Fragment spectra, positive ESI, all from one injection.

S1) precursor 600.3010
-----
* 177.127/8 (C12H17O+)
* 185.132/19 (C14H17+)
* 231.138/13 (C15H19O2+)
* 281.190/29 (C20H25O+)
* 283.205/20 (C20H27O+)
* 299.200/100 (C20H27O2+)
* 301.216/9 (C20H29O2+)
* 317.211/82 (C20H29O3+)
* 529.242/13 (C29H37O9+ (loss of H9NO3))
* 547.253/14 (C29H39O10+ (loss of 2 H2O + NH3))
-----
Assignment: Likely formula C29H42O12 ([M+NH4]+, ion C29H46NO12+). tR 347 s.

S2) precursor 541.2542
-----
* 133.028/39 (C8H5O2+)
* 149.060/32 (C9H9O2+)
* 165.054/20 (C9H9O3+)
* 171.149/9 (C9H19N2O+)
* 175.039/53 (C10H7O3+)
* 199.144/8 (C10H19N2O2+)
* 201.054/15 (C12H9O3+)
* 217.154/15 (C10H21N2O3+)
* 293.081/12 (C18H13O4+)
* 325.107/100 (C19H17O5+)
-----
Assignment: Likely formula C29H36N2O8 ([M+H]+, ion C29H37N2O8+). Class: Carboxylic acids and derivatives. tR 336 s.

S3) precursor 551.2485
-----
* 121.101/9 (C9H13+)
* 135.117/9 (C10H15+)
* 229.196/10 (C17H25+)
* 239.179/12 (C18H23+)
* 243.174/12 (C17H23O+)
* 257.189/32
* 267.173/21 (C19H23O+)
* 285.185/100 (C19H25O2+)
* 303.195/14 (C19H27O3+)
* 335.371/12
-----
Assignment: Composition C28H39O11+; not identified further. tR 381 s.

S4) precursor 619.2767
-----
* 122.096/82 (C8H12N+)
* 164.070/24 (C9H10NO2+)
* 261.087/34 (C13H13N2O4+)
* 452.181/68 (C24H26N3O6+)
* 464.180/23 (C25H26N3O6+)
* 482.192/77 (C25H28N3O7+)
* 589.264/24 (C32H37N4O7+ (loss of CH2O))
* 591.280/20 (C32H39N4O7+ (loss of CO))
* 601.265/33 (C33H37N4O7+ (loss of H2O))
* 619.277/100 (C33H39N4O8+ precursor)
-----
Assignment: Likely formula C33H38N4O8 ([M+H]+, ion C33H39N4O8+). tR 373 s.

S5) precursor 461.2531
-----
* 177.127/65 (C12H17O+)
* 185.132/25 (C14H17+)
* 213.127/18 (C15H17O+)
* 229.158/80 (C16H21O+)
* 271.205/16 (C19H27O+)
* 281.189/39 (C20H25O+)
* 299.200/99 (C20H27O2+)
* 317.211/38 (C20H29O3+)
* 443.242/20 (C26H35O6+ (loss of H2O))
* 461.253/100 (C26H37O7+ precursor)
-----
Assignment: Composition C26H37O7+; not identified further. tR 333 s.

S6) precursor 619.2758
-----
* 122.096/100 (C8H12N+)
* 181.097/11 (C9H13N2O2+)
* 261.087/24 (C13H13N2O4+)
* 398.170/10
* 452.180/23 (C24H26N3O6+)
* 464.182/9 (C25H26N3O6+)
* 470.190/10
* 482.192/20 (C25H28N3O7+)
* 591.280/16 (C32H39N4O7+ (loss of CO))
* 619.275/16 (C33H39N4O8+ precursor)
-----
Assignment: Likely formula C33H38N4O8 ([M+H]+, ion C33H39N4O8+). tR 371 s.

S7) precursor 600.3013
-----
* 143.085/8 (C11H11+)
* 185.132/14 (C14H17+)
* 281.190/13 (C20H25O+)
* 299.200/100 (C20H27O2+)
* 317.211/14 (C20H29O3+)
* 335.287/4
-----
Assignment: Likely formula C29H42O12 ([M+NH4]+, ion C29H46NO12+). tR 355 s.

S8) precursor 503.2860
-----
* 84.081/27 (C5H10N+)
* 86.097/14 (C5H12N+)
* 191.118/15 (C11H15N2O+)
* 233.128/67 (C13H17N2O2+)
* 261.123/100 (C14H17N2O3+)
* 318.147/19
* 344.196/17 (C19H26N3O3+)
* 374.206/38 (C20H28N3O4+)
* 403.237/17 (C23H33NO5+•)
* 485.277/27 (C26H37N4O5+ (loss of H2O))
-----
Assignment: Likely formula C26H38N4O6 ([M+H]+, ion C26H39N4O6+). tR 369 s.

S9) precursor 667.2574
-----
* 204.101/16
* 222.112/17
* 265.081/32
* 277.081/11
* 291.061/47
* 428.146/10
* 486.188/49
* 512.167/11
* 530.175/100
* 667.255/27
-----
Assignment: No confident match or formula. tR 321 s.

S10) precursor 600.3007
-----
* 82.917/8
* 89.060/7 (C4H9O2+)
* 127.038/9 (C6H7O3+)
* 263.179/7 (C20H23+)
* 281.190/24 (C20H25O+)
* 299.200/100 (C20H27O2+)
* 335.416/15
* 511.044/7
* 546.500/8
* 547.255/20 (C29H39O10+ (loss of 2 H2O + NH3))
-----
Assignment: Likely formula C29H42O12 ([M+NH4]+, ion C29H46NO12+). tR 399 s.

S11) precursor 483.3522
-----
* 57.034/11 (C3H5O+)
* 59.050/100 (C3H7O+)
* 115.075/6 (C6H11O2+)
* 117.091/51 (C6H13O2+)
* 175.133/21 (C9H19O3+)
* 335.396/6
-----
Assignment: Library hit: PPG (8); C24H50O9; [M+H]+; CC(O)COC(C)COC(C)COC(C)COC(C)COC(C)COC(C)COC(C)CO. Belongs to Organooxygen compounds. tR 398 s.

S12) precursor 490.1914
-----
* 85.029/41 (C4H5O2+)
* 97.029/23 (C5H5O2+)
* 99.044/16 (C5H7O2+)
* 105.018/43 (C3H5O4+)
* 109.029/23 (C6H5O2+)
* 127.039/60 (C6H7O3+)
* 145.049/35 (C6H9O4+)
* 161.096/32 (C11H13O+)
* 189.091/22 (C12H13O2+)
* 207.101/100 (C12H15O3+)
-----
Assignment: Likely formula C21H28O12 ([M+NH4]+, ion C21H32NO12+). tR 318 s.

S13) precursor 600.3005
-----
* 177.127/8 (C12H17O+)
* 185.132/18 (C14H17+)
* 231.138/11 (C15H19O2+)
* 281.189/29 (C20H25O+)
* 283.205/16 (C20H27O+)
* 299.200/100 (C20H27O2+)
* 301.215/9 (C20H29O2+)
* 317.211/78 (C20H29O3+)
* 529.245/16 (C29H37O9+ (loss of H9NO3))
* 547.251/14
-----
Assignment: Likely formula C29H42O12 ([M+NH4]+, ion C29H46NO12+). tR 348 s.

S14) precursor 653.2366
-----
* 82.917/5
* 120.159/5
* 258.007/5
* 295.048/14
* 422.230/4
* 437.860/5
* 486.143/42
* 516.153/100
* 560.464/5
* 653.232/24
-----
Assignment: No annotation. tR 397 s.

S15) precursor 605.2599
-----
* 138.091/7 (C8H12NO+)
* 255.113/9 (C15H15N2O2+)
* 327.097/100 (C17H15N2O5+)
* 328.108/9 (C20H14N3O2+)
* 329.113/12 (C17H17N2O5+)
* 345.108/23 (C17H17N2O6+)
* 468.176/6 (C24H26N3O7+)
* 569.239/11 (C32H33N4O6+ (loss of 2 H2O))
* 587.249/34 (C32H35N4O7+ (loss of H2O))
* 605.257/14 (C32H37N4O8+ precursor)
-----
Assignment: Likely formula C32H36N4O8 ([M+H]+, ion C32H37N4O8+). Class: Tetrapyrroles and derivatives. tR 317 s.

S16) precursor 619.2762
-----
* 122.096/27 (C8H12N+)
* 261.088/8 (C13H13N2O4+)
* 406.178/8 (C23H24N3O4+)
* 408.191/16 (C23H26N3O4+)
* 436.187/7 (C24H26N3O5+)
* 452.181/100 (C24H26N3O6+)
* 464.181/7 (C25H26N3O6+)
* 482.191/83 (C25H28N3O7+)
* 589.265/17 (C32H37N4O7+ (loss of CH2O))
* 619.276/41 (C33H39N4O8+ precursor)
-----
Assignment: Likely formula C33H38N4O8 ([M+H]+, ion C33H39N4O8+). tR 372 s.

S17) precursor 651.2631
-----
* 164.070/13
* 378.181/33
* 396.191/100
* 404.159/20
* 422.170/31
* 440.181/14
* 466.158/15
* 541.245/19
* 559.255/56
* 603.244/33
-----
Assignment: No confident match or formula. tR 344 s.

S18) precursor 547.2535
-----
* 177.127/69 (C12H17O+)
* 185.132/26 (C14H17+)
* 213.127/27 (C15H17O+)
* 229.158/97 (C16H21O+)
* 257.190/21 (C18H25O+)
* 271.204/16
* 281.189/55 (C20H25O+)
* 299.200/100 (C20H27O2+)
* 317.210/43 (C20H29O3+)
* 547.251/47 (C29H39O10+ precursor)
-----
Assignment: Best ion formula, uncertain: C29H39O10+. tR 352 s.

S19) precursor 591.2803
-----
* 122.096/75 (C8H12N+)
* 181.097/4 (C9H13N2O2+)
* 261.087/9 (C13H13N2O4+)
* 406.176/3 (C23H24N3O4+)
* 436.186/4 (C24H26N3O5+)
* 452.181/42 (C24H26N3O6+)
* 454.187/5
* 470.192/5 (C24H28N3O7+)
* 591.280/100 (C32H39N4O7+ precursor)
-----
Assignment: Composition C32H39N4O7+; not identified further. tR 316 s.

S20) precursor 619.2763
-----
* 122.096/38 (C8H12N+)
* 164.070/9 (C9H10NO2+)
* 261.087/19 (C13H13N2O4+)
* 398.173/8
* 408.191/17 (C23H26N3O4+)
* 436.189/11
* 452.181/100 (C24H26N3O6+)
* 482.191/91 (C25H28N3O7+)
* 589.266/18 (C32H37N4O7+ (loss of CH2O))
* 619.276/43 (C33H39N4O8+ precursor)
-----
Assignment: Likely formula C33H38N4O8 ([M+H]+, ion C33H39N4O8+). tR 372 s.

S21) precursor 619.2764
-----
* 122.096/100 (C8H12N+)
* 150.091/10 (C9H12NO+)
* 261.087/42 (C13H13N2O4+)
* 398.170/16
* 452.180/12
* 464.182/16
* 470.192/9
* 482.191/10
* 601.264/13 (C31H36F3N4O5+ (loss of H2O))
* 619.271/59 (C31H38F3N4O6+ precursor)
-----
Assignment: The ion is best explained as C31H38F3N4O6+. tR 375 s.

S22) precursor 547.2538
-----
* 85.029/10 (C4H5O2+)
* 127.039/12 (C6H7O3+)
* 147.117/11 (C11H15+)
* 175.148/13 (C13H19+)
* 239.143/10 (C17H19O+)
* 253.195/15 (C19H25+)
* 263.179/19 (C20H23+)
* 281.189/64 (C20H25O+)
* 299.200/100 (C20H27O2+)
* 547.253/11 (C29H39O10+ precursor)
-----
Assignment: Best ion formula, uncertain: C29H39O10+. tR 394 s.

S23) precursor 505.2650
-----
* 86.097/87 (C5H12N+)
* 251.103/14 (C12H15N2O4+)
* 279.097/81 (C13H15N2O5+)
* 346.176/22 (C18H24N3O4+)
* 347.160/17 (C18H23N2O5+)
* 364.186/100 (C18H26N3O5+)
* 374.171/22 (C19H24N3O5+)
* 392.181/92 (C19H26N3O6+)
* 477.271/75 (C24H37N4O6+ (loss of CO))
* 505.261/19 (C25H37N4O7+ precursor)
-----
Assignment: Likely formula C25H36N4O7 ([M+H]+, ion C25H37N4O7+). tR 328 s.

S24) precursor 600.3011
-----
* 173.132/5 (C13H17+)
* 253.195/6 (C19H25+)
* 271.207/4 (C19H27O+)
* 281.190/42 (C20H25O+)
* 299.200/100 (C20H27O2+)
* 547.252/22 (C29H39O10+ (loss of 2 H2O + NH3))
-----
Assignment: Likely formula C29H42O12 ([M+NH4]+, ion C29H46NO12+). tR 397 s.

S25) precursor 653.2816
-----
* 274.081/11
* 289.081/100
* 291.097/14
* 411.165/11
* 426.166/82 (C28H22F2NO+)
* 436.145/12
* 484.169/12
* 531.224/16
* 603.242/12 (C35H35F2NO6+•)
* 621.255/23 (C35H36F3N2O5+ (loss of CH4O))
-----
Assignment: Ion C36H40F3N2O6+; neutral C36H39F3N2O6, RDBE 17; structure open. tR 355 s.

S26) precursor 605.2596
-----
* 122.060/7 (C7H8NO+)
* 138.091/8 (C8H12NO+)
* 255.112/12 (C15H15N2O2+)
* 283.107/7 (C16H15N2O3+)
* 327.097/100 (C17H15N2O5+)
* 328.107/13 (C20H14N3O2+)
* 329.113/13 (C17H17N2O5+)
* 345.108/20 (C17H17N2O6+)
* 569.240/5 (C32H33N4O6+ (loss of 2 H2O))
* 587.249/11 (C32H35N4O7+ (loss of H2O))
-----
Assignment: Likely formula C32H36N4O8 ([M+H]+, ion C32H37N4O8+). Class: Tetrapyrroles and derivatives. tR 318 s.

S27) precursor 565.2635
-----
* 177.127/19 (C12H17O+)
* 185.132/20 (C14H17+)
* 213.127/6 (C15H17O+)
* 229.158/12 (C16H21O+)
* 231.138/8 (C15H19O2+)
* 247.169/9 (C16H23O2+)
* 281.190/13 (C20H25O+)
* 283.205/6 (C20H27O+)
* 299.200/52 (C20H27O2+)
* 317.211/100 (C20H29O3+)
-----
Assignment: Likely formula C29H40O11 ([M+H]+, ion C29H41O11+). Class: Prenol lipids. tR 347 s.

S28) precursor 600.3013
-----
* 177.127/9 (C12H17O+)
* 185.132/10 (C14H17+)
* 213.127/7 (C15H17O+)
* 229.158/9 (C16H21O+)
* 231.137/13 (C15H19O2+)
* 281.190/19 (C20H25O+)
* 283.206/6 (C20H27O+)
* 299.200/100 (C20H27O2+)
* 317.211/50 (C20H29O3+)
* 547.256/8 (C29H39O10+ (loss of 2 H2O + NH3))
-----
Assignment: Likely formula C29H42O12 ([M+NH4]+, ion C29H46NO12+). tR 351 s.

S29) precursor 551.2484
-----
* 85.029/8 (C4H5O2+)
* 105.018/8 (C3H5O4+)
* 121.101/12 (C9H13+)
* 127.039/10 (C6H7O3+)
* 239.179/10 (C18H23+)
* 243.174/15 (C17H23O+)
* 257.190/37 (C18H25O+)
* 267.174/22 (C19H23O+)
* 285.184/100 (C19H25O2+)
* 303.195/14 (C19H27O3+)
-----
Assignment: Composition C28H39O11+; not identified further. tR 380 s.

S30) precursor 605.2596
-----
* 122.060/7 (C7H8NO+)
* 138.091/8 (C8H12NO+)
* 255.113/12 (C15H15N2O2+)
* 283.108/8 (C16H15N2O3+)
* 327.097/100 (C17H15N2O5+)
* 328.107/12 (C20H14N3O2+)
* 329.113/13 (C17H17N2O5+)
* 345.108/23 (C17H17N2O6+)
* 569.238/5 (C32H33N4O6+ (loss of 2 H2O))
* 587.249/13 (C32H35N4O7+ (loss of H2O))
-----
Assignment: Likely formula C32H36N4O8 ([M+H]+, ion C32H37N4O8+). Class: Tetrapyrroles and derivatives. tR 319 s.

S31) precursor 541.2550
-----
* 133.028/22 (C8H5O2+)
* 149.059/24 (C9H9O2+)
* 165.054/13 (C9H9O3+)
* 171.149/6 (C9H19N2O+)
* 175.039/42 (C10H7O3+)
* 199.144/8 (C10H19N2O2+)
* 201.054/14 (C12H9O3+)
* 217.155/13 (C10H21N2O3+)
* 293.080/11 (C18H13O4+)
* 325.106/100 (C19H17O5+)
-----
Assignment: Likely formula C29H36N2O8 ([M+H]+, ion C29H37N2O8+). Class: Carboxylic acids and derivatives. tR 332 s.

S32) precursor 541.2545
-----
* 133.028/39 (C8H5O2+)
* 149.060/29 (C9H9O2+)
* 150.067/8
* 165.055/20 (C9H9O3+)
* 175.039/59 (C10H7O3+)
* 199.144/8 (C10H19N2O2+)
* 201.054/15 (C12H9O3+)
* 217.154/15 (C10H21N2O3+)
* 293.080/13 (C18H13O4+)
* 325.107/100 (C19H17O5+)
-----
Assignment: Likely formula C29H36N2O8 ([M+H]+, ion C29H37N2O8+). Class: Carboxylic acids and derivatives. tR 334 s.

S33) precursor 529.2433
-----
* 85.029/8 (C4H5O2+)
* 109.028/7 (C6H5O2+)
* 127.039/16 (C6H7O3+)
* 207.116/7 (C16H15+)
* 221.132/22 (C17H17+)
* 223.147/7 (C17H19+)
* 263.179/100 (C20H23+)
* 265.195/18 (C20H25+)
* 281.189/33 (C20H25O+)
* 529.244/14 (C29H37O9+ precursor)
-----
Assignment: Composition C29H37O9+; not identified further. Class: Prenol lipids. tR 395 s.

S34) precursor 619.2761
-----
* 122.096/54 (C8H12N+)
* 261.087/18 (C13H13N2O4+)
* 406.175/9 (C23H24N3O4+)
* 408.192/15 (C23H26N3O4+)
* 452.181/100 (C24H26N3O6+)
* 464.181/9 (C25H26N3O6+)
* 482.192/81 (C25H28N3O7+)
* 589.266/17 (C32H37N4O7+ (loss of CH2O))
* 601.266/8 (C33H37N4O7+ (loss of H2O))
* 619.276/47 (C33H39N4O8+ precursor)
-----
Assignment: Likely formula C33H38N4O8 ([M+H]+, ion C33H39N4O8+). tR 371 s.

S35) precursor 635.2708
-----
* 122.096/100 (C8H12N+)
* 162.055/9 (C9H8NO2+)
* 305.113/7
* 378.182/8
* 428.220/8
* 438.203/10
* 452.181/9
* 454.196/8
* 589.265/20 (C30H36F3N4O5+ (loss of CH2O2))
* 617.262/9 (C31H36F3N4O6+ (loss of H2O))
-----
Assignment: Formula C31H37F3N4O7 ([M+H]+), rings plus double bonds: 14. No structure assigned. tR 363 s.

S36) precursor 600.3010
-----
* 177.127/6 (C12H17O+)
* 185.133/14 (C14H17+)
* 229.159/7 (C16H21O+)
* 231.138/6 (C15H19O2+)
* 281.188/17
* 283.205/10 (C20H27O+)
* 299.200/100 (C20H27O2+)
* 301.215/7 (C20H29O2+)
* 317.211/39 (C20H29O3+)
* 547.253/10 (C29H39O10+ (loss of 2 H2O + NH3))
-----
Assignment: Likely formula C29H42O12 ([M+NH4]+, ion C29H46NO12+). tR 356 s.

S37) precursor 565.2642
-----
* 177.127/27 (C12H17O+)
* 185.132/21 (C14H17+)
* 191.143/10 (C13H19O+)
* 213.127/13 (C15H17O+)
* 229.158/20 (C16H21O+)
* 231.138/18 (C15H19O2+)
* 257.189/10 (C18H25O+)
* 281.190/28 (C20H25O+)
* 299.200/100 (C20H27O2+)
* 317.211/58 (C20H29O3+)
-----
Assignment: Likely formula C29H40O11 ([M+H]+, ion C29H41O11+). Class: Prenol lipids. tR 352 s.

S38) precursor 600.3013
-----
* 127.039/6 (C6H7O3+)
* 177.127/8 (C12H17O+)
* 185.133/10 (C14H17+)
* 229.159/7 (C16H21O+)
* 231.137/14 (C15H19O2+)
* 271.205/6 (C19H27O+)
* 281.189/20 (C20H25O+)
* 299.201/100 (C20H27O2+)
* 317.211/47 (C20H29O3+)
* 547.251/8
-----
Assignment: Likely formula C29H42O12 ([M+NH4]+, ion C29H46NO12+). tR 353 s.

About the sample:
Sample origin: Selaginella kraussiana
MS platform: Orbitrap Fusion
Setting: botanical garden, adult live plants
Data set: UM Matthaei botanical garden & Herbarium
Keywords: Plant peptides
